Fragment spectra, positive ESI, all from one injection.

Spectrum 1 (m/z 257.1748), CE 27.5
55.055 114 = C4H7+, 57.034 175 = C3H5O+, 67.055 518 = C5H7+ (loss of C9H18O4), 69.071 221 = C5H9+ (loss of C9H16O4), 71.050 123 = C4H7O+ (loss of C10H18O3), 79.055 98 = C6H7+ (loss of C8H18O4), 81.071 931 = C6H9+ (loss of C8H16O4), 85.065 254 = C5H9O+ (loss of C9H16O3), 93.070 88 = C7H9+ (loss of C7H16O4), 95.086 1000 = C7H11+ (loss of C7H14O4), 119.086 91 = C9H11+ (loss of C5H14O4), 147.117 203 = C11H15+ (loss of C3H10O4), 165.128 98 = C11H17O+ (loss of C3H8O3), 257.175 393 = C14H25O4+ precursor
What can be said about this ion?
Ion formula C14H25O4+; adduct and structure open.

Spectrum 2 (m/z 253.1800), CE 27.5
67.055 117 = C5H7+ (loss of C10H18O3), 69.071 96 = C5H9+ (loss of C10H16O3), 81.071 119 = C6H9+ (loss of C9H16O3), 93.071 141 = C7H9+ (loss of C8H16O3), 98.985 374, 99.081 108 = C6H11O+ (loss of C9H14O2), 105.070 99 = C8H9+ (loss of C7H16O3), 107.086 221 = C8H11+ (loss of C7H14O3), 109.102 207 = C8H13+ (loss of C7H12O3), 127.112 1000 = C8H15O+ (loss of C7H10O2), 135.117 229 = C10H15+ (loss of C5H10O3), 179.107 95 = C11H15O2+ (loss of C4H10O), 235.169 219 = C15H23O2+ (loss of H2O), 253.180 226 = C15H25O3+ precursor
What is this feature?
Ion formula C15H25O3+; adduct and structure open.

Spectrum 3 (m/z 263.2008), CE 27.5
55.055 157 = C4H7+, 67.055 272 = C5H7+ (loss of C12H20O2), 79.055 782 = C6H7+ (loss of C11H20O2), 81.071 374 = C6H9+ (loss of C11H18O2), 91.055 278 = C7H7+ (loss of C10H20O2), 93.071 1000 = C7H9+ (loss of C10H18O2), 95.086 332 = C7H11+ (loss of C10H16O2), 105.070 251 = C8H9+ (loss of C9H18O2), 107.086 553 = C8H11+ (loss of C9H16O2), 109.102 128 = C8H13+ (loss of C9H14O2), 119.085 139 = C9H11+ (loss of C8H16O2), 121.101 664 = C9H13+ (loss of C8H14O2), 135.117 379 = C10H15+ (loss of C7H12O2), 263.201 569 = C17H27O2+ precursor
Which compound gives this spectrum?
Ion formula C17H27O2+; adduct and structure open.

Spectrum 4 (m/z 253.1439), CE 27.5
79.055 252 = C6H7+ (loss of C8H14O4), 81.071 492 = C6H9+ (loss of C8H12O4), 93.071 461 = C7H9+ (loss of C7H12O4), 95.086 235 = C7H11+ (loss of C7H10O4), 98.985 387, 105.070 347 = C8H9+ (loss of C6H12O4), 107.086 277 = C8H11+ (loss of C6H10O4), 109.065 377 = C7H9O+ (loss of C7H12O3), 121.065 1000 = C8H9O+ (loss of C6H12O3), 147.117 285 = C11H15+ (loss of C3H6O4), 189.128 257 = C13H17O+ (loss of CH2O2 + H2O), 199.112 332 = C14H15O+ (loss of 3 H2O), 217.123 802 = C14H17O2+ (loss of 2 H2O), 235.133 294 = C14H19O3+ (loss of H2O)
What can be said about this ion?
Ion formula C14H21O4+; adduct and structure open.

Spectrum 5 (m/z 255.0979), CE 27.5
57.034 38 = C3H5O+ (loss of C8H10N2O4), 69.034 41 = C4H5O+ (loss of C7H10N2O4), 71.014 31 = C3H3O2+ (loss of C8H12N2O3), 73.029 69 = C3H5O2+ (loss of C8H10N2O3), 80.050 29 = C5H6N+ (loss of C6H9NO5), 85.029 50 = C4H5O2+ (loss of C7H10N2O3), 97.029 37 = C5H5O2+ (loss of C6H10N2O3), 98.976 49, 106.029 58 = C6H4NO+ (loss of C5H11NO4), 123.056 1000 = C6H7N2O+ (loss of C5H8O4)
Which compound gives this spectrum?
[M]+, C11H15N2O5, NC(=O)c1ccc[n+](C2OC(CO)C(O)C2O)c1, Nicotinamide riboside [level 2] Stereochemistry is not determined. Class: Organic oxygen compounds > Organooxygen compounds.

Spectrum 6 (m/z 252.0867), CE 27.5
53.039 48 = C4H5+ (loss of C8H9NO5), 88.040 26, 95.050 41 = C6H7O+ (loss of C6H7NO4), 102.056 55 = C4H8NO2+ (loss of C8H6O3), 105.034 1000 = C7H5O+ (loss of C5H9NO4), 130.050 24 = C5H8NO3+ (loss of C7H6O2), 206.081 48 = C11H12NO3+ (loss of CH2O2)
Best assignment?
2-(phenylcarbonylamino)pentanedioic acid, C12H13NO5, [M+H]+, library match (level 2). SMILES c1ccccc1C(O)=NC(CCC(=O)O)C(=O)O. Class: Organic acids and derivatives > Carboxylic acids and derivatives.

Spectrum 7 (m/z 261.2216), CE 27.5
67.055 488 = C5H7+ (loss of C13H22O), 79.055 663 = C6H7+ (loss of C12H22O), 81.071 507 = C6H9+ (loss of C12H20O), 91.055 325 = C7H7+ (loss of C11H22O), 93.071 834 = C7H9+ (loss of C11H20O), 95.086 383 = C7H11+ (loss of C11H18O), 105.070 187 = C8H9+ (loss of C10H20O), 107.086 558 = C8H11+ (loss of C10H18O), 121.102 430 = C9H13+ (loss of C9H16O), 135.117 372 = C10H15+ (loss of C8H14O), 149.133 288 = C11H17+ (loss of C7H12O), 163.148 216 = C12H19+ (loss of C6H10O), 243.211 320 = C18H27+ (loss of H2O), 261.222 1000 = C18H29O+ precursor
Which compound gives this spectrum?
Ion formula C18H29O+; adduct and structure open.

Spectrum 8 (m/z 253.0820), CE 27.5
78.035 76 = C5H4N+ (loss of C6H9NO5), 98.985 905, 106.029 395 = C6H4NO+ (loss of C5H9NO4), 108.045 49 = C6H6NO+ (loss of C5H7NO4), 110.061 36, 120.045 41 = C7H6NO+ (loss of C4H7NO4), 133.040 90 = C7H5N2O+ (loss of C4H8O4), 134.048 125 = C7H6N2O+•, 149.071 1000 = C8H9N2O+ (loss of C3H4O4), 165.066 35, 175.050 236 = C9H7N2O2+ (loss of C2H6O3), 193.061 308 = C9H9N2O3+ (loss of C2H4O2), 207.077 62 = C10H11N2O3+ (loss of CH2O2), 253.082 912 = C11H13N2O5+ precursor
Best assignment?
C11H13N2O5+; most likely C11H12N2O5 as [M+H]+. No structure assigned. Class: Carboxylic acids and derivatives.
Ranked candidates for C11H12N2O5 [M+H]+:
  COC(=O)C(CC(=O)O)NC(=O)c1cccnc1 (in silico): 13%
  2-(pyridine-3-carbonylamino)pentanedioic acid, O=C(O)CCC(NC(=O)c1cccnc1)C(=O)O: 9%
  4-methoxy-4-oxo-2-(pyridine-3-carbonylamino)butanoic acid, COC(=O)CC(NC(=O)c1cccnc1)C(=O)O: 6%
  something else: 72%

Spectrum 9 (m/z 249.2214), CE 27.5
53.040 188 = C4H5+ (loss of C13H24O), 55.055 248 = C4H7+ (loss of C13H22O), 67.055 486 = C5H7+ (loss of C12H22O), 69.071 374 = C5H9+ (loss of C12H20O), 79.055 227 = C6H7+ (loss of C11H22O), 81.034 667 = C5H5O+ (loss of C12H24), 81.071 487 = C6H9+ (loss of C11H20O), 93.071 199 = C7H9+ (loss of C10H20O), 95.050 393 = C6H7O+ (loss of C11H22), 95.086 272 = C7H11+ (loss of C10H18O), 105.070 200 = C8H9+ (loss of C9H20O), 133.101 161 = C10H13+ (loss of C7H16O), 151.112 348 = C10H15O+ (loss of C7H14), 249.222 1000 = C17H29O+ precursor
Annotation?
Ion formula C17H29O+; adduct and structure open.

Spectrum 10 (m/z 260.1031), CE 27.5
56.050 64 = C3H6N+, 70.066 159 = C4H8N+ (loss of C9H6N2O3), 99.056 63 = C4H7N2O+ (loss of C9H7NO2), 103.055 36, 105.058 91, 113.071 127 = C5H9N2O+ (loss of C8H5NO2), 120.045 694 = C7H6NO+ (loss of C6H8N2O2), 132.045 120 = C8H6NO+ (loss of C5H8N2O2), 134.060 65 = C8H8NO+ (loss of C5H6N2O2), 137.047 149 = C7H7NO2+•, 141.066 1000 = C6H9N2O2+ (loss of C7H5NO), 158.060 97 = C10H8NO+ (loss of C3H6N2O2), 232.108 337 = C12H14N3O2+ (loss of CO), 260.103 826 = C13H14N3O3+ precursor
Which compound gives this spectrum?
Ion formula probably C13H14N3O3+.

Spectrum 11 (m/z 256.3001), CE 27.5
55.055 5, 57.071 57 = C4H9+ (loss of C13H29N), 58.066 19 = C3H8N+ (loss of C14H30), 60.082 216 = C3H10N+ (loss of C14H28), 71.086 28 = C5H11+ (loss of C12H27N), 85.102 12 = C6H13+ (loss of C11H25N), 256.300 1000 = C17H38N+ precursor
Identity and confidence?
[M]+ of C17H38N: Trimethyltetradecylammonium, CCCCCCCCCCCCCC[N+](C)(C)C, or an isomer much like it. Class: Organonitrogen compounds.
Ranked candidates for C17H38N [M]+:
  Trimethyltetradecylammonium, CCCCCCCCCCCCCC[N+](C)(C)C: 94%
  something else: 6%

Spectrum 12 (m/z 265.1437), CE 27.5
83.050 771 = C5H7O+ (loss of C10H14O3), 91.055 401 = C7H7+ (loss of C8H14O4), 93.070 360 = C7H9+ (loss of C8H12O4), 105.070 532 = C8H9+ (loss of C7H12O4), 107.086 412 = C8H11+ (loss of C7H10O4), 119.086 380 = C9H11+ (loss of C6H10O4), 131.086 354 = C10H11+ (loss of C5H10O4), 191.086 346, 201.127 499 = C14H17O+ (loss of CH2O2 + H2O), 219.081 563, 229.122 831 = C15H17O2+ (loss of 2 H2O), 247.076 692, 247.133 1000 = C15H19O3+ (loss of H2O), 265.143 767 = C15H21O4+ precursor
What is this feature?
Ion formula C15H21O4+; adduct and structure open.

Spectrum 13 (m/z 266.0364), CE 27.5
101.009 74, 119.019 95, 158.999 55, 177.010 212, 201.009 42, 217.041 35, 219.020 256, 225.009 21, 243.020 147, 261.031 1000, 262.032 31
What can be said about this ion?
No confident match or formula.

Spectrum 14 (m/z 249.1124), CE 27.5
91.055 90 = C7H7+ (loss of C7H10O4), 128.062 108 = C10H8+•, 129.070 241 = C10H9+ (loss of C4H8O4), 131.086 205 = C10H11+ (loss of C4H6O4), 141.070 94 = C11H9+ (loss of C3H8O4), 144.057 113 = C10H8O+•, 157.065 99 = C11H9O+ (loss of C3H8O3), 159.081 262 = C11H11O+ (loss of C3H6O3), 161.096 88 = C11H13O+ (loss of C3H4O3), 170.073 86 = C12H10O+•, 187.076 197 = C12H11O2+ (loss of C2H6O2), 189.091 102 = C12H13O2+ (loss of C2H4O2), 204.079 116 = C12H12O3+•, 249.112 1000 = C14H17O4+ precursor
What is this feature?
Ion formula C14H17O4+; adduct and structure open.

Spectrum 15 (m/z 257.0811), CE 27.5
67.019 33 = C4H3O+ (loss of C11H10O3), 68.998 20 = C3HO2+ (loss of C12H12O2), 79.055 35 = C6H7+ (loss of C9H6O4), 91.055 44 = C7H7+ benzyl/tropylium, 103.055 258 = C8H7+ (loss of C7H6O4), 107.050 28 = C7H7O+ (loss of C8H6O3), 131.049 459 = C9H7O+ (loss of C6H6O3), 151.039 28 = C8H7O3+ (loss of C7H6O), 153.018 1000 = C7H5O4+ (loss of C8H8), 171.029 30, 173.060 30 = C11H9O2+ (loss of C4H4O2), 257.081 934 = C15H13O4+ precursor
Annotation?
Level 2: Pinocembrin | C15H12O4 | [M+H]+ | O=C1CC(c2ccccc2)Oc2cc(O)cc(O)c21 Isomers are not excluded. Class: Flavonoids.

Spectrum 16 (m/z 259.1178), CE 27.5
78.047 37, 95.050 34, 106.042 55, 109.029 30, 114.092 73, 123.044 107 = C7H7O2+ (loss of C5H12O4), 134.037 40, 138.031 49, 140.047 124 = C7H8O3+•, 141.055 57 = C7H9O3+ (loss of C5H10O3), 152.047 71, 155.070 128 = C8H11O3+ (loss of C4H8O3), 167.071 1000 = C9H11O3+ (loss of C3H8O3), 170.058 473 = C8H10O4+•
Identity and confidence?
C12H19O6+; most likely C12H18O6 as [M+H]+. No structure assigned.
Ranked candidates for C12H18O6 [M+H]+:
  3-[4-(hydroxymethyl)-2,6-dimethoxyphenoxy]propane-1,2-diol, COc1cc(CO)cc(OC)c1OCC(O)CO: 28%
  [4-methoxy-3,5-bis(methoxymethoxy)phenyl]methanol, COCOc1cc(CO)cc(OCOC)c1OC: 4%
  COc1cc(CO)cc(OC)c1OC(CO)CO (in silico): 3%
  something else: 65%

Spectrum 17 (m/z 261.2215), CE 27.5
67.055 389 = C5H7+ (loss of C13H22O), 79.055 526 = C6H7+ (loss of C12H22O), 81.071 484 = C6H9+ (loss of C12H20O), 91.055 269 = C7H7+ (loss of C11H22O), 93.071 680 = C7H9+ (loss of C11H20O), 95.086 364 = C7H11+ (loss of C11H18O), 105.070 197 = C8H9+ (loss of C10H20O), 107.086 506 = C8H11+ (loss of C10H18O), 121.102 420 = C9H13+ (loss of C9H16O), 135.117 346 = C10H15+ (loss of C8H14O), 149.133 267 = C11H17+ (loss of C7H12O), 163.148 181 = C12H19+ (loss of C6H10O), 243.211 333 = C18H27+ (loss of H2O), 261.222 1000 = C18H29O+ precursor
Annotation?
Ion formula C18H29O+; adduct and structure open.

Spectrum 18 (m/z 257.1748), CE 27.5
55.055 109 = C4H7+, 57.034 203 = C3H5O+, 67.055 485 = C5H7+ (loss of C9H18O4), 69.071 227 = C5H9+ (loss of C9H16O4), 71.050 104 = C4H7O+ (loss of C10H18O3), 79.055 139 = C6H7+ (loss of C8H18O4), 81.071 1000 = C6H9+ (loss of C8H16O4), 85.065 229 = C5H9O+ (loss of C9H16O3), 95.086 953 = C7H11+ (loss of C7H14O4), 105.070 88 = C8H9+ (loss of C6H16O4), 119.086 116 = C9H11+ (loss of C5H14O4), 147.117 184 = C11H15+ (loss of C3H10O4), 165.128 121 = C11H17O+ (loss of C3H8O3), 257.174 378 = C14H25O4+ precursor
Annotation?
Ion formula C14H25O4+; adduct and structure open.

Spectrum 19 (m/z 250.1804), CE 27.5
79.055 301 = C6H7+ (loss of C9H17NO2), 81.071 333 = C6H9+ (loss of C9H15NO2), 93.071 220 = C7H9+ (loss of C8H15NO2), 94.066 147 = C6H8N+ (loss of C9H16O2), 98.985 941, 107.086 506 = C8H11+ (loss of C7H13NO2), 121.101 296 = C9H13+ (loss of C6H11NO2), 134.096 148 = C9H12N+ (loss of C6H12O2), 146.096 200 = C10H12N+ (loss of C5H12O2), 163.148 166 = C12H19+ (loss of C3H5NO2), 208.170 566 = C13H22NO+ (loss of C2H2O), 220.170 355 = C14H22NO+ (loss of CH2O), 232.170 949 = C15H22NO+ (loss of H2O), 250.180 1000 = C15H24NO2+ precursor
Best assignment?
Ion formula C15H24NO2+; adduct and structure open.

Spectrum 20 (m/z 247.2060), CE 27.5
55.055 213 = C4H7+ (loss of C13H20O), 67.055 137 = C5H7+ (loss of C12H20O), 79.055 388 = C6H7+ (loss of C11H20O), 81.071 137 = C6H9+ (loss of C11H18O), 91.055 119 = C7H7+ (loss of C10H20O), 93.071 265 = C7H9+ (loss of C10H18O), 95.086 108 = C7H11+ (loss of C10H16O), 97.102 79 = C7H13+ (loss of C10H14O), 105.070 111 = C8H9+ (loss of C9H18O), 107.050 405 = C7H7O+ (loss of C10H20), 107.086 186 = C8H11+ (loss of C9H16O), 121.101 129 = C9H13+ (loss of C8H14O), 149.096 1000 = C10H13O+ (loss of C7H14), 247.206 870 = C17H27O+ precursor
Best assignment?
Ion formula C17H27O+; adduct and structure open.

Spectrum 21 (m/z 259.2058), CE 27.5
69.071 315 = C5H9+ (loss of C13H18O), 95.086 259 = C7H11+ (loss of C11H16O), 105.070 234 = C8H9+ (loss of C10H18O), 107.086 243 = C8H11+ (loss of C10H16O), 119.086 377 = C9H11+ (loss of C9H16O), 131.086 194 = C10H11+ (loss of C8H16O), 133.101 275 = C10H13+ (loss of C8H14O), 143.086 222 = C11H11+ (loss of C7H16O), 157.101 351 = C12H13+ (loss of C6H14O), 159.117 493 = C12H15+ (loss of C6H12O), 171.117 330 = C13H15+ (loss of C5H12O), 185.132 407 = C14H17+ (loss of C4H10O), 241.195 576 = C18H25+ (loss of H2O), 259.206 1000 = C18H27O+ precursor
What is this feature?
Ion formula C18H27O+; adduct and structure open.

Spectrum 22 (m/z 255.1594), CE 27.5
67.055 305 = C5H7+ (loss of C9H16O4), 81.071 793 = C6H9+ (loss of C8H14O4), 85.029 388 = C4H5O2+ (loss of C10H18O2), 93.071 376 = C7H9+ (loss of C7H14O4), 95.086 567 = C7H11+ (loss of C7H12O4), 98.985 403, 105.070 349 = C8H9+ (loss of C6H14O4), 107.086 390 = C8H11+ (loss of C6H12O4), 109.102 298 = C8H13+ (loss of C6H10O4), 113.024 1000 = C5H5O3+ (loss of C9H18O), 115.039 317 = C5H7O3+ (loss of C9H16O), 123.117 482 = C9H15+ (loss of C5H8O4), 133.101 337 = C10H13+ (loss of C4H10O4), 237.149 920 = C14H21O3+ (loss of H2O)
Which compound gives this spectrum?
Ion formula C14H23O4+; adduct and structure open.

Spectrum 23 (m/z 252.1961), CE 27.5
79.055 128 = C6H7+ (loss of C9H19NO2), 93.071 265 = C7H9+ (loss of C8H17NO2), 98.985 160, 104.035 156, 107.050 324 = C7H7O+ (loss of C8H19NO), 107.086 177 = C8H11+ (loss of C7H15NO2), 109.102 219 = C8H13+ (loss of C7H13NO2), 118.066 111 = C8H8N+ (loss of C7H18O2), 120.081 1000 = C8H10N+ (loss of C7H16O2), 135.117 411 = C10H15+ (loss of C5H11NO2), 146.060 174, 188.071 178, 206.082 525, 252.196 388 = C15H26NO2+ precursor
Best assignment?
Ion formula C15H26NO2+; adduct and structure open.

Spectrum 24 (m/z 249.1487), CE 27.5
83.050 388 = C5H7O+ (loss of C10H14O2), 91.055 370 = C7H7+ (loss of C8H14O3), 93.070 456 = C7H9+ (loss of C8H12O3), 105.070 581 = C8H9+ (loss of C7H12O3), 107.086 479 = C8H11+ (loss of C7H10O3), 119.086 467 = C9H11+ (loss of C6H10O3), 121.102 337 = C9H13+ (loss of C6H8O3), 129.070 364 = C10H9+ (loss of C5H12O3), 131.086 395 = C10H11+ (loss of C5H10O3), 133.102 346 = C10H13+ (loss of C5H8O3), 159.081 411 = C11H11O+ (loss of C4H10O2), 203.143 386 = C14H19O+ (loss of CH2O2), 231.138 488 = C15H19O2+ (loss of H2O), 249.149 1000 = C15H21O3+ precursor
Annotation?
Ion formula C15H21O3+; adduct and structure open.

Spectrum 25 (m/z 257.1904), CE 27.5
93.071 150 = C7H9+ (loss of C11H16O), 105.071 270 = C8H9+ (loss of C10H16O), 119.086 237 = C9H11+ (loss of C9H14O), 121.102 618 = C9H13+ (loss of C9H12O), 131.086 215 = C10H11+ (loss of C8H14O), 143.086 170 = C11H11+ (loss of C7H14O), 145.101 268 = C11H13+ (loss of C7H12O), 157.102 254 = C12H13+ (loss of C6H12O), 159.117 317 = C12H15+ (loss of C6H10O), 173.133 324 = C13H17+ (loss of C5H8O), 199.149 311 = C15H19+ (loss of C3H6O), 213.164 149 = C16H21+ (loss of C2H4O), 239.180 168 = C18H23+ (loss of H2O), 257.190 1000 = C18H25O+ precursor
Identity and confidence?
Ion formula C18H25O+; adduct and structure open. Class: Prenol lipids.

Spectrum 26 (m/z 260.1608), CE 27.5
56.966 163, 72.082 139 = C4H10N+ (loss of C7H12N2O4), 83.061 656 = C4H7N2+ (loss of C7H15NO4), 84.045 964 = C4H6NO+ (loss of C7H16N2O3), 84.081 308 = C5H10N+ (loss of C6H12N2O4), 86.097 1000 = C5H12N+ (loss of C6H10N2O4), 98.976 212, 101.071 101 = C4H9N2O+ (loss of C7H13NO3), 132.102 333 = C6H14NO2+ (loss of C5H8N2O2), 157.134 104 = C8H17N2O+ (loss of C3H5NO3), 196.145 88 = C10H18N3O+ (loss of CH2O2 + H2O), 197.129 360 = C10H17N2O2+ (loss of CH5NO2), 242.150 804 = C11H20N3O3+ (loss of H2O), 243.134 343 = C11H19N2O4+ (loss of NH3)
What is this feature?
C11H22N3O4+; most likely C11H21N3O4 as [M+H]+. No structure assigned. Class: Carboxylic acids and derivatives.
Ranked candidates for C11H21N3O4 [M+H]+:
  Gln-Ile, CCC(C)C(NC(=O)C(N)CCC(N)=O)C(=O)O: 10%
  Gln-Leu, CC(C)CC(NC(=O)C(N)CCC(N)=O)C(=O)O: 6%
  something else: 84%

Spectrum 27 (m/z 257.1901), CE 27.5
67.055 233 = C5H7+ (loss of C13H18O), 81.071 185 = C6H9+ (loss of C12H16O), 91.055 232 = C7H7+ (loss of C11H18O), 105.070 179 = C8H9+ (loss of C10H16O), 117.070 303 = C9H9+ (loss of C9H16O), 119.086 160 = C9H11+ (loss of C9H14O), 131.086 554 = C10H11+ (loss of C8H14O), 143.086 208 = C11H11+ (loss of C7H14O), 145.101 767 = C11H13+ (loss of C7H12O), 157.101 227 = C12H13+ (loss of C6H12O), 159.117 284 = C12H15+ (loss of C6H10O), 171.117 192 = C13H15+ (loss of C5H10O), 239.180 315 = C18H23+ (loss of H2O), 257.190 1000 = C18H25O+ precursor
Identity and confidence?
Ion formula C18H25O+; adduct and structure open.

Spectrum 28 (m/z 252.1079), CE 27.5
67.055 208 = C5H7+ (loss of C4H11NO7), 85.066 167 = C5H9O+ (loss of C4H9NO6), 87.008 812 = C3H3O3+ (loss of C6H15NO4), 87.044 75 = C4H7O2+ (loss of C5H11NO5), 95.050 256 = C6H7O+ (loss of C3H11NO6), 98.985 859, 105.019 478 = C3H5O4+ (loss of C6H13NO3), 106.029 111, 113.060 432 = C6H9O2+ (loss of C3H9NO5), 136.062 176, 149.071 198, 174.092 125, 217.071 1000 = C9H13O6+ (loss of H2O + NH3), 234.113 125
Which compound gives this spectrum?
C9H18NO7+; most likely C9H14O7 as [M+NH4]+. No structure assigned.

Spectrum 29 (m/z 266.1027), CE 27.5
60.045 142 = C2H6NO+, 70.030 64 = C3H4NO+ (loss of C10H12O4), 88.040 607 = C3H6NO2+ (loss of C10H10O3), 91.055 817 = C7H7+ (loss of C6H9NO5), 102.056 1000 = C4H8NO2+ (loss of C9H8O3), 120.081 76 = C8H10N+ (loss of C5H6O5), 130.050 24, 146.060 29, 148.061 548 = C5H10NO4+ (loss of C8H6O), 166.087 27, 206.082 25, 220.097 79 = C12H14NO3+ (loss of CH2O2)
Which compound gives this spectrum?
C13H16NO5+; most likely C13H15NO5 as [M+H]+. No structure assigned. Class: Carboxylic acids and derivatives.

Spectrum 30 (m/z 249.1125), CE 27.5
91.055 85 = C7H7+ (loss of C7H10O4), 128.062 105 = C10H8+•, 129.070 214 = C10H9+ (loss of C4H8O4), 131.086 195 = C10H11+ (loss of C4H6O4), 141.070 107 = C11H9+ (loss of C3H8O4), 144.057 118 = C10H8O+•, 157.065 114 = C11H9O+ (loss of C3H8O3), 159.081 290 = C11H11O+ (loss of C3H6O3), 170.073 94 = C12H10O+•, 187.076 196 = C12H11O2+ (loss of C2H6O2), 189.091 99 = C12H13O2+ (loss of C2H4O2), 204.078 137 = C12H12O3+•, 231.102 82 = C14H15O3+ (loss of H2O), 249.113 1000 = C14H17O4+ precursor
Annotation?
Ion formula C14H17O4+; adduct and structure open.

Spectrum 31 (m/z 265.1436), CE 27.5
67.055 433 = C5H7+ (loss of C10H14O4), 91.055 421 = C7H7+ (loss of C8H14O4), 93.070 558 = C7H9+ (loss of C8H12O4), 95.086 1000 = C7H11+ (loss of C8H10O4), 105.070 504 = C8H9+ (loss of C7H12O4), 107.086 471 = C8H11+ (loss of C7H10O4), 119.086 609 = C9H11+ (loss of C6H10O4), 123.081 555 = C8H11O+ (loss of C7H10O3), 131.086 430 = C10H11+ (loss of C5H10O4), 147.117 412 = C11H15+ (loss of C4H6O4), 173.133 431 = C13H17+ (loss of C2H4O4), 219.138 470 = C14H19O2+ (loss of CH2O2), 237.148 611 = C14H21O3+ (loss of CO), 265.143 686 = C15H21O4+ precursor
Annotation?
Ion formula C15H21O4+; adduct and structure open.

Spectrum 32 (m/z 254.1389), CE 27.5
60.045 70 = C2H6NO+ (loss of C11H14O3), 71.050 1000 = C4H7O+ (loss of C9H13NO3), 88.076 85 = C4H10NO+ (loss of C9H10O3), 98.985 228, 103.055 115 = C8H7+ (loss of C5H13NO4), 105.070 109 = C8H9+ (loss of C5H11NO4), 120.081 702 = C8H10N+ (loss of C5H10O4), 121.084 63, 166.086 90 = C9H12NO2+ (loss of C4H8O2), 190.123 200 = C12H16NO+ (loss of CH2O2 + H2O), 208.133 835 = C12H18NO2+ (loss of CH2O2), 219.050 99, 236.129 99 = C13H18NO3+ (loss of H2O), 254.140 691 = C13H20NO4+ precursor
What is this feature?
C13H20NO4+; most likely C13H19NO4 as [M+H]+. No structure assigned. Class: Carboxylic acids and derivatives.

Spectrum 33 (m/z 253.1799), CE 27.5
81.071 143 = C6H9+ (loss of C9H16O3), 93.070 120 = C7H9+ (loss of C8H16O3), 95.086 107 = C7H11+ (loss of C8H14O3), 98.985 244, 105.070 131 = C8H9+ (loss of C7H16O3), 107.086 173 = C8H11+ (loss of C7H14O3), 119.086 139 = C9H11+ (loss of C6H14O3), 121.102 90 = C9H13+ (loss of C6H12O3), 123.117 151 = C9H15+ (loss of C6H10O3), 133.101 138 = C10H13+ (loss of C5H12O3), 189.164 198 = C14H21+ (loss of CH2O2 + H2O), 217.159 146 = C15H21O+ (loss of 2 H2O), 235.169 1000 = C15H23O2+ (loss of H2O), 253.179 100 = C15H25O3+ precursor
Best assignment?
Ion formula C15H25O3+; adduct and structure open.

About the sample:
Organism listed for the study: Euonymus alatus
Mass spectrometer: Q Exactive
Data set: Reference metabolome of Euonymus alatus, several tissues, redundant spectra removed
